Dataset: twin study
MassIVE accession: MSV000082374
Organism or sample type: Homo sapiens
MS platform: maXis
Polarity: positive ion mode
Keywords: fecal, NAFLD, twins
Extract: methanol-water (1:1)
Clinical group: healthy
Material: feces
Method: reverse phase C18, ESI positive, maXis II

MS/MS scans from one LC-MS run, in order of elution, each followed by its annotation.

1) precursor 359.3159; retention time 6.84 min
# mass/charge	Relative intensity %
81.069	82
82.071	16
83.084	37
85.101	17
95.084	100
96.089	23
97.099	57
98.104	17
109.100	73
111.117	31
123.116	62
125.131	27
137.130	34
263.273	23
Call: Ion C21H43O4+, likely [M+H]+ of C21H42O4; structure open.
Peak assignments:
  81.069 C6H9+
  83.084 C6H11+
  85.101 C6H13+
  95.084 C7H11+
  109.100 C8H13+
  111.117 C8H15+
  123.116 C9H15+
  125.131 C9H17+
  263.273 C19H35+ loss of C2H8O4
Structure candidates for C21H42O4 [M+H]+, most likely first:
  CCCCCCCCCCCCCCCC(O)CC(O)COC(C)=O (in silico) (0.15)
  other (0.85)

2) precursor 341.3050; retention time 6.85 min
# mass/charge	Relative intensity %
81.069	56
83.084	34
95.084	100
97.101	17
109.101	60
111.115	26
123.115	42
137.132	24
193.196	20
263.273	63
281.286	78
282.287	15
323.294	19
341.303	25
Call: Composition C21H41O3+; not identified further.
Peak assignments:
  81.069 C6H9+
  95.084 C7H11+
  97.101 C7H13+
  109.101 C8H13+
  111.115 C8H15+
  123.115 C9H15+
  137.132 C10H17+
  263.273 C19H35+ loss of C2H6O3
  323.294 C21H39O2+ loss of H2O
  341.303 precursor

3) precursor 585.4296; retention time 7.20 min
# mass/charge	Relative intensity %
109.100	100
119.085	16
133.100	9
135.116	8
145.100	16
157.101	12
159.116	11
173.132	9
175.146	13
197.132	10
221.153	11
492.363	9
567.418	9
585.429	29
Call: Formula C40H56O3, ion [M+H]+. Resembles Antheraxanthin (CC(C=CC=C(C)C=CC1=C(C)CC(O)CC1(C)C)=CC=CC=C(C)C=CC=C(C)C=CC12OC1(C)CC(O)CC2(C)C) but not peak for peak; possibly an isomer.
Peak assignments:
  109.100 C8H13+
  119.085 C9H11+
  133.100 C10H13+
  135.116 C10H15+
  145.100 C11H13+
  157.101 C12H13+
  159.116 C12H15+
  173.132 C13H17+
  175.146 C13H19+
  197.132 C15H17+
  221.153 C14H21O2+
  585.429 precursor

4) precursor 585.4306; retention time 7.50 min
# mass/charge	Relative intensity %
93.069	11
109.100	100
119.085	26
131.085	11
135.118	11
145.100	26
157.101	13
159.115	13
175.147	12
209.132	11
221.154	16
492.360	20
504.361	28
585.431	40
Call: Formula C40H56O3, ion [M+H]+. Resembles Antheraxanthin (CC(C=CC=C(C)C=CC1=C(C)CC(O)CC1(C)C)=CC=CC=C(C)C=CC=C(C)C=CC12OC1(C)CC(O)CC2(C)C) but not peak for peak; possibly an isomer.
Peak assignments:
  93.069 C7H9+
  109.100 C8H13+
  119.085 C9H11+
  131.085 C10H11+
  145.100 C11H13+
  157.101 C12H13+
  159.115 C12H15+
  175.147 C13H19+
  209.132 C16H17+
  221.154 C14H21O2+
  585.431 precursor

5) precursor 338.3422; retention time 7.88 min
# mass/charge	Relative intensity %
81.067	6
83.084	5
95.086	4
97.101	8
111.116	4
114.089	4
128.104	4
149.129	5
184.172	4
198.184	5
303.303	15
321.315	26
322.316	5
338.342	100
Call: Ion C22H44NO+, likely [M+H]+ of C22H43NO; structure open.
Peak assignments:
  83.084 C6H11+
  95.086 C7H11+
  97.101 C7H13+
  111.116 C8H15+
  198.184 C12H24NO+
  303.303 C22H39+ loss of H2O + NH3
  321.315 C22H41O+ loss of NH3
  338.342 precursor

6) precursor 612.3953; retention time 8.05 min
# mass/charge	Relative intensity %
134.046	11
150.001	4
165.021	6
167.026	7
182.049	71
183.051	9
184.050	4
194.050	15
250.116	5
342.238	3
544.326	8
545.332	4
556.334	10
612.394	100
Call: Unassigned.

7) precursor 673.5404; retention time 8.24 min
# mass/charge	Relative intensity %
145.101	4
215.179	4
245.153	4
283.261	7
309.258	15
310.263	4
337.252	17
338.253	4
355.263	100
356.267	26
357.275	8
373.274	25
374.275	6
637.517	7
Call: Level 3: related to *OC1CCC2(C)C(C1)CC(O)C1C2CC(O)C2(C)C(C(C)CCC(=O)O)CCC12 with * = one 12:1 acyl chain, with +C6H12 (+84.0939 Da). That gives C42H72O6 ([M+H]+). Likely change: C6H12 more (longer chain). The formula is firmer than the structure.
Peak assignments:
  145.101 C11H13+
  215.179 C16H23+
  245.153 C16H21O2+
  309.258 C23H33+
  337.252 C24H33O+
  355.263 C24H35O2+
  357.275 C24H37O2+
  373.274 C24H37O3+
  637.517 C42H69O4+ loss of 2 H2O

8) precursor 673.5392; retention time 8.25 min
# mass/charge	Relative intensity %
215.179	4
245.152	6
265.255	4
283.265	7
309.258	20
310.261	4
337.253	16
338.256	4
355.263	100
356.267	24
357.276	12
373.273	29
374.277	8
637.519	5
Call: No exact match. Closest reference: *OC1CCC2(C)C(C1)CC(O)C1C2CC(O)C2(C)C(C(C)CCC(=O)O)CCC12 with * = one 22:2 acyl chain ([M+H]+ 727.5871), shifted by -54.0470 (-C4H6). Ion C42H73O6+, neutral C42H72O6. The link is tentative.
Peak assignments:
  245.152 C16H21O2+
  337.253 C24H33O+
  355.263 C24H35O2+
  373.273 C24H37O3+
  637.519 C42H69O4+ loss of 2 H2O

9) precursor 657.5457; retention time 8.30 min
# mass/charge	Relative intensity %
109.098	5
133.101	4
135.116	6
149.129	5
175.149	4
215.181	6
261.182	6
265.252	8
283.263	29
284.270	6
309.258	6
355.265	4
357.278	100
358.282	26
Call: Ion C42H73O5+, likely [M+H]+ of C42H72O5; structure open.
Peak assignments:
  135.116 C10H15+
  261.182 C17H25O2+
  265.252 C18H33O+
  283.263 C18H35O2+
  309.258 C23H33+
  357.278 C24H37O2+
Structure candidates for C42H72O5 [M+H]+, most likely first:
  CCCCCCCCC=CCCCCCCCC(=O)OC1CCC2(C)C(CCC3C2CC(O)C2(C)C(C(C)CCC(=O)O)CCC32)C1 (0.30)
  CCCCCCCCC=CCCCCCCCC(=O)OC1CCC2(C)C(C1)CC(O)C1C2CCC2(C)C(C(C)CCC(=O)O)CCC12 (in silico) (0.07)
  other (0.63)

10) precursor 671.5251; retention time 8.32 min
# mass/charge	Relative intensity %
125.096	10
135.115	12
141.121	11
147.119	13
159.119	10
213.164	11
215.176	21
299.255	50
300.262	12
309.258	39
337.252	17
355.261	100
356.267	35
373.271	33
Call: Ion C42H71O6+, likely [M+H]+ of C42H70O6; structure open. Likely class: Steroids and steroid derivatives.
Peak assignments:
  125.096 C8H13O+
  135.115 C10H15+
  213.164 C16H21+
  299.255 C18H35O3+
  309.258 C23H33+
  337.252 C24H33O+
  355.261 C24H35O2+
  373.271 C24H37O3+

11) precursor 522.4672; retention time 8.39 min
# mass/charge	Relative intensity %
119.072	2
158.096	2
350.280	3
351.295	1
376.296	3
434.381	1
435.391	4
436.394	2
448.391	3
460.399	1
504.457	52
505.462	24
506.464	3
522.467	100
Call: Best ion formula, uncertain: C36H60NO+.
Peak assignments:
  158.096 C11H12N+
  350.280 C25H36N+
  436.394 C31H50N+ loss of C5H10O
  448.391 C32H50N+ loss of C4H10O
  504.457 C36H58N+ loss of H2O
  522.467 precursor

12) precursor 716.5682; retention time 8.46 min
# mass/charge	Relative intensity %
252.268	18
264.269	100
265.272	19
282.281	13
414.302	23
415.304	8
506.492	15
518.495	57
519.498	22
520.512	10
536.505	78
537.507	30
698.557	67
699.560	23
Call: Ion C40H78NO9+, likely [M+H]+ of C40H77NO9; structure open. Likely class: Sphingolipids.
Peak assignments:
  252.268 C17H34N+
  264.269 C18H34N+
  506.492 C33H64NO2+
  518.495 C34H64NO2+
  536.505 C34H66NO3+
  698.557 C40H76NO8+ loss of H2O
